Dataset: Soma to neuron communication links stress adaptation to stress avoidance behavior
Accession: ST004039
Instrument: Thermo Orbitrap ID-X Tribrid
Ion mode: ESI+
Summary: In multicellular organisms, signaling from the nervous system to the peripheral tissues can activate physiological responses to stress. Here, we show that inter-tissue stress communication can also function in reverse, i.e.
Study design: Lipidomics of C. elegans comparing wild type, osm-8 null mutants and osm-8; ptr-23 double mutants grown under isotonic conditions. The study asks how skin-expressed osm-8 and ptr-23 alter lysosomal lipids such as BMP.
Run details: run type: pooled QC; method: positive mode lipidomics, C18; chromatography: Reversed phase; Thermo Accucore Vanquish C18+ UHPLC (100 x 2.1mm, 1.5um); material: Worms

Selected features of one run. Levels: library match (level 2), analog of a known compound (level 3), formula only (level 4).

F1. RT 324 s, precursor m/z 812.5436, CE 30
Dominant (above 33% of base peak)	184.073 [C5H15NO4P+]
Minor (below 8%)	185.077, 184.043, 180.831, 163.946, 143.978, 125.000, 86.096 [C5H12N+]
Annotation: Ion formula C44H79NO10P+; adduct and structure open. Class: Glycerophospholipids. Estimated probability 0.97.

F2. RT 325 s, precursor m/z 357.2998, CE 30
Dominant (above 33% of base peak)	115.039 [C5H7O3+]
Intermediate (8-33%)	133.049 [C5H9O4+], 71.085 [C5H11+], 57.070 [C4H9+]
Minor (below 8%)	116.043, 87.044, 59.060
Annotation: Likely formula C21H40O4 ([M+H]+, ion C21H41O4+). Estimated probability 0.99.
Ranked candidates for C21H40O4 [M+H]+: bis(2-ethylhexyl) pentanedioate, CCCCC(CC)COC(=O)CCCC(=O)OCC(CC)CCCC: 14% | bis(2-ethylhexyl) 2-methylbutanedioate, CCCCC(CC)COC(=O)CC(C)C(=O)OCC(CC)CCCC: 3% | not listed: 83%

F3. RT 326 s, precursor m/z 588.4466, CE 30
Dominant (above 33% of base peak)	313.237 [C18H33O4+]
Intermediate (8-33%)	314.239, 201.112 [C10H17O4+], 129.054 [C6H9O3+], 111.044 [C6H7O2+], 101.060 [C5H9O2+]
Minor (below 8%)	88.112, 65.897
Annotation: Ion formula C32H62NO8+; adduct and structure open. Estimated probability 0.98.

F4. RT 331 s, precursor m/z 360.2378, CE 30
Dominant (above 33% of base peak)	99.044 [C5H7O2+], 88.112 [C5H14N+], 60.081 [C3H10N+]
Intermediate (8-33%)	333.078, 258.026, 141.070 [C11H9+], 90.042, 56.957
Annotation: Ion formula C18H34NO6+; adduct and structure open. This ion alone may not settle the call. Estimated probability 0.96.

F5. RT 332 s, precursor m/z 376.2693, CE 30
Dominant (above 33% of base peak)	113.060 [C6H9O2+], 99.044 [C5H7O2+], 88.112 [C5H14N+]
Intermediate (8-33%)	97.065 [C6H9O+], 56.047
Annotation: Ion formula C19H38NO6+; adduct and structure open. Estimated probability 0.91.

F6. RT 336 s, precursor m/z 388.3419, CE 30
Dominant (above 33% of base peak)	129.054 [C6H9O3+]
Intermediate (8-33%)	147.065 [C6H11O4+], 111.044 [C6H7O2+], 88.112, 71.086 [C5H11+]
Minor (below 8%)	197.227, 102.127, 101.060 [C5H9O2+], 76.957, 57.070 [C4H9+]
Annotation: Ion formula C22H46NO4+; adduct and structure open. Class: Fatty Acyls. Estimated probability 1.00.

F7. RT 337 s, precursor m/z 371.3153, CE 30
Dominant (above 33% of base peak)	129.054 [C6H9O3+], 111.044 [C6H7O2+]
Intermediate (8-33%)	147.065 [C6H11O4+], 101.059 [C5H9O2+], 71.085 [C5H11+], 57.070 [C4H9+]
Minor (below 8%)	130.058, 113.132, 83.049 [C5H7O+], 55.054 [C4H7+]
Annotation: Putatively Di(2-ethylhexyl) adipate (C22H42O4, [M+H]+): CCCCC(CC)COC(=O)CCCCC(=O)OCC(CC)CCCC No standard was run, so an isomer is possible. (Lipids and lipid-like molecules > Fatty Acyls)

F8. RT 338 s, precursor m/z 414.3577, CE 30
Dominant (above 33% of base peak)	302.145, 119.086 [C9H11+], 109.101 [C8H13+], 88.112, 59.060
Annotation: Ion formula C24H48NO4+; adduct and structure open. Estimated probability 0.94.

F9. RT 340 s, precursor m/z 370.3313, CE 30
Dominant (above 33% of base peak)	310.310 [C20H40NO+ loss of C2H4O2], 129.054 [C6H9O3+], 111.044 [C6H7O2+]
Intermediate (8-33%)	370.330 [precursor], 147.065, 101.060 [C5H9O2+], 88.112 [C5H14N+], 71.086 [C5H11+]
Minor (below 8%)	311.310, 58.076, 57.070 [C4H9+]
Annotation: Ion formula C22H44NO3+; adduct and structure open. Class: Fatty Acyls. Estimated probability 0.97.

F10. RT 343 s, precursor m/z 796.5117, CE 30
Dominant (above 33% of base peak)	184.073 [C5H15NO4P+]
Intermediate (8-33%)	613.423, 146.982
Minor (below 8%)	737.417, 614.428, 339.291, 297.849, 185.077, 131.085, 121.101, 105.069, 95.086, 86.096 [C5H12N+], 84.081
Annotation: Likely formula C43H74NO10P ([M+H]+, ion C43H75NO10P+). Estimated probability 0.95.

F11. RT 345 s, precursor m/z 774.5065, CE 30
Dominant (above 33% of base peak)	184.073 [C5H15NO4P+]
Minor (below 8%)	185.076, 124.999, 86.096
Annotation: Likely formula C44H72NO8P ([M+H]+, ion C44H73NO8P+). Class: Glycerophospholipids. Estimated probability 0.99.

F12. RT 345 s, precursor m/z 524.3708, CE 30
Dominant (above 33% of base peak)	383.352 [C24H47O3+]
Intermediate (8-33%)	383.409, 352.358, 62.060 [C2H8NO+]
Minor (below 8%)	463.324, 261.318, 180.213, 111.846
Annotation: Level 3: LPE 21:0 | C26H54NO7P | [M+H]+. The spectrum gives chain length, not branching or attachment site.

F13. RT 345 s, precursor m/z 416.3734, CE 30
Dominant (above 33% of base peak)	128.837, 119.085 [C9H11+], 106.953, 102.127 [C6H16N+], 88.112 [C5H14N+], 87.103, 59.060, 57.087, 53.026, 51.007 [H3O3+]
Annotation: Ion formula C24H50NO4+; adduct and structure open. Estimated probability 0.95.
Ranked candidates for C24H46O4 [M+NH4]+: Dilauroyl peroxide, CCCCCCCCCCCC(=O)OOC(=O)CCCCCCCCCCC: 30% | not listed: 70%

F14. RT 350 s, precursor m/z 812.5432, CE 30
Dominant (above 33% of base peak)	184.073 [C5H15NO4P+]
Minor (below 8%)	541.990, 395.318, 341.304, 185.077, 125.000, 86.096
Annotation: Ion formula C44H79NO10P+; adduct and structure open. Estimated probability 0.97.

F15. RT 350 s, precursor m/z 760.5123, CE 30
Dominant (above 33% of base peak)	619.494 [C38H67O6+], 293.211 [C18H29O3+], 184.073 [C5H15NO4P+]
Intermediate (8-33%)	275.201, 95.086 [C7H11+]
Minor (below 8%)	620.503, 99.080 [C6H11O+]
Annotation: Ion formula C40H75NO10P+; adduct and structure open. Class: Glycerophospholipids. Estimated probability 0.97.

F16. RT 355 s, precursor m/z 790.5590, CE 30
Dominant (above 33% of base peak)	184.073 [C5H15NO4P+]
Minor (below 8%)	529.366, 284.967, 185.076, 89.060, 86.096
Annotation: Likely formula C42H80NO10P ([M+H]+, ion C42H81NO10P+). Class: Glycerophospholipids. Estimated probability 0.94.

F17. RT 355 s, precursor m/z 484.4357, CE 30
Dominant (above 33% of base peak)	484.437 [precursor], 88.112 [C5H14N+], 85.028 [C4H5O2+]
Intermediate (8-33%)	425.361 [C26H49O4+ loss of C3H9N], 262.030, 96.989, 70.883, 60.081 [C3H10N+]
Annotation: CAR 22:0, C29H57NO4, [M+H]+; acylcarnitine by its class-specific fragments. Branching and the place of the chain on the backbone are not determined.

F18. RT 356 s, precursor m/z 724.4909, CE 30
Dominant (above 33% of base peak)	184.073 [C5H15NO4P+]
Minor (below 8%)	724.493 [precursor], 185.076, 125.000, 86.096
Annotation: Likely formula C40H70NO8P ([M+H]+, ion C40H71NO8P+). Class: Glycerophospholipids. Estimated probability 0.98.

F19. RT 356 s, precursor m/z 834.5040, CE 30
Dominant (above 33% of base peak)	651.438, 184.073, 146.982 [C2H5NaO4P+]
Intermediate (8-33%)	775.431 [C44H65NaO8P+ loss of C3H9N], 652.440
Minor (below 8%)	629.456 [C42H61O4+], 144.981
Annotation: Best ion formula, uncertain: C47H74NNaO8P+.

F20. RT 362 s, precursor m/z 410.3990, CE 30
Dominant (above 33% of base peak)	410.400 [precursor], 328.322, 311.295, 62.060 [C2H8NO+]
Intermediate (8-33%)	149.141, 124.977, 123.080 [C8H11O+], 117.918, 83.085 [C6H11+], 55.054 [C4H7+]
Minor (below 8%)	131.985
Annotation: Level 3: NAE 24:1 | C26H51NO2 | [M+H]+.

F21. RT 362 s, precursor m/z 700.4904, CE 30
Dominant (above 33% of base peak)	184.073 [C5H15NO4P+]
Minor (below 8%)	538.122, 384.331, 184.093, 86.097 [C5H12N+]
Annotation: Fragments are those of a phosphatidylcholine. Mass fits PC 30:3, C38H70NO8P, as [M+H]+. Only the total of carbons and double bonds is known.

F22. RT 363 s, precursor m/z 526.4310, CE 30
Dominant (above 33% of base peak)	177.112, 133.086, 89.060
Intermediate (8-33%)	456.409, 449.271, 401.966, 378.280, 327.200 [C14H31O8+], 235.169 [C15H23O2+], 147.157, 107.085 [C8H11+], 86.871
Annotation: Likely formula C27H56O8 ([M+NH4]+, ion C27H60NO8+). Estimated probability 0.91.
Ranked candidates for C27H56O8 [M+NH4]+: CCCCCCCCCCCCCOCCOCCOCCOCCOCCOCCOCCO: 19% | CCCCCCCCCCCC(C)OCCOCCOCCOCCOCCOCCOCCO (in silico): 10% | not listed: 71%

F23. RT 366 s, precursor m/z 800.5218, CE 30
Dominant (above 33% of base peak)	184.073 [C5H15NO4P+]
Minor (below 8%)	185.076, 124.999, 86.096
Annotation: Likely formula C46H74NO8P ([M+H]+, ion C46H75NO8P+). Class: Glycerophospholipids. Estimated probability 0.96.

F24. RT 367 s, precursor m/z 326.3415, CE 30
Dominant (above 33% of base peak)	326.341 [precursor]
Intermediate (8-33%)	284.295 [C18H38NO+ loss of C3H6], 88.112 [C5H14N+]
Minor (below 8%)	100.112 [C6H14N+], 58.035
Annotation: Ion formula C21H44NO+; adduct and structure open. Estimated probability 0.96.

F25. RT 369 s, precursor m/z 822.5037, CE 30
Dominant (above 33% of base peak)	639.437, 184.073
Intermediate (8-33%)	763.430 [C43H65NaO8P+ loss of C3H9N], 146.982 [C2H5NaO4P+], 86.096 [C5H12N+]
Minor (below 8%)	822.515, 764.434, 640.441, 617.457, 487.223, 185.077, 125.000, 119.085, 104.107
Annotation: Ion formula C46H74NNaO8P+; adduct and structure open. Class: Glycerophospholipids. Estimated probability 0.98.

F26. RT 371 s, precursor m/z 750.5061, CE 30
Dominant (above 33% of base peak)	184.073 [C5H15NO4P+]
Minor (below 8%)	750.508 [precursor], 185.077, 125.000, 86.096
Annotation: Likely formula C42H72NO8P ([M+H]+, ion C42H73NO8P+). Class: Glycerophospholipids. Estimated probability 0.94.

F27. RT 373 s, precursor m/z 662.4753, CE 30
Dominant (above 33% of base peak)	184.073 [C5H15NO4P+]
Minor (below 8%)	604.426, 504.025, 475.840, 225.098, 177.902, 166.982
Annotation: Fragments are those of a phosphatidylcholine. Mass fits PC 27:1, C35H68NO8P, as [M+H]+. Only the total of carbons and double bonds is known.

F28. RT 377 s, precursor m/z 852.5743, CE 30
Dominant (above 33% of base peak)	184.073 [C5H15NO4P+]
Minor (below 8%)	806.537, 185.076, 125.000
Annotation: Ion formula C47H83NO10P+; adduct and structure open. Estimated probability 0.98.

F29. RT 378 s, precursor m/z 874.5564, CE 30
Dominant (above 33% of base peak)	828.516 [C45H76NNaO9P+ loss of C2H6O], 769.446, 691.489, 645.448, 184.074
Intermediate (8-33%)	815.482 [C44H73NaO10P+ loss of C3H9N], 673.482 [C44H65O5+], 646.445, 146.982 [C2H5NaO4P+]
Minor (below 8%)	567.348, 286.816, 280.300 [C19H38N+], 104.861
Annotation: Ion formula C47H82NNaO10P+; adduct and structure open. This ion alone may not settle the call. Estimated probability 0.97.

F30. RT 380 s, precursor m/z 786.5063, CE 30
Dominant (above 33% of base peak)	184.073 [C5H15NO4P+]
Minor (below 8%)	645.510, 617.455 [C41H61O4+], 333.245, 293.210, 185.077, 170.058 [C4H13NO4P+], 135.117, 131.086, 107.085, 105.069, 95.086, 91.054, 86.097
Annotation: Ion formula C45H73NO8P+; adduct and structure open. Class: Glycerophospholipids. Estimated probability 1.00.

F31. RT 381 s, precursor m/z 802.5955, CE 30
Dominant (above 33% of base peak)	184.073 [C5H15NO4P+]
Minor (below 8%)	186.079, 185.078, 125.000, 104.106, 86.096
Annotation: [M+H]+ of PC 36:2;O, C44H84NO9P. Estimated probability 0.93.

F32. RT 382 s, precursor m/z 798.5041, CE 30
Dominant (above 33% of base peak)	184.073
Intermediate (8-33%)	615.438, 146.982 [C2H5NaO4P+]
Minor (below 8%)	752.362, 739.434, 657.518, 616.447, 593.455, 459.550, 125.000, 86.096 [C5H12N+]
Annotation: Ion formula C44H74NNaO8P+; adduct and structure open. Class: Glycerophospholipids. Estimated probability 0.97.

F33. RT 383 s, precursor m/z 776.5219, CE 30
Dominant (above 33% of base peak)	184.073 [C5H15NO4P+]
Minor (below 8%)	185.076, 125.000, 86.096
Annotation: Likely formula C44H74NO8P ([M+H]+, ion C44H75NO8P+). Estimated probability 0.98.
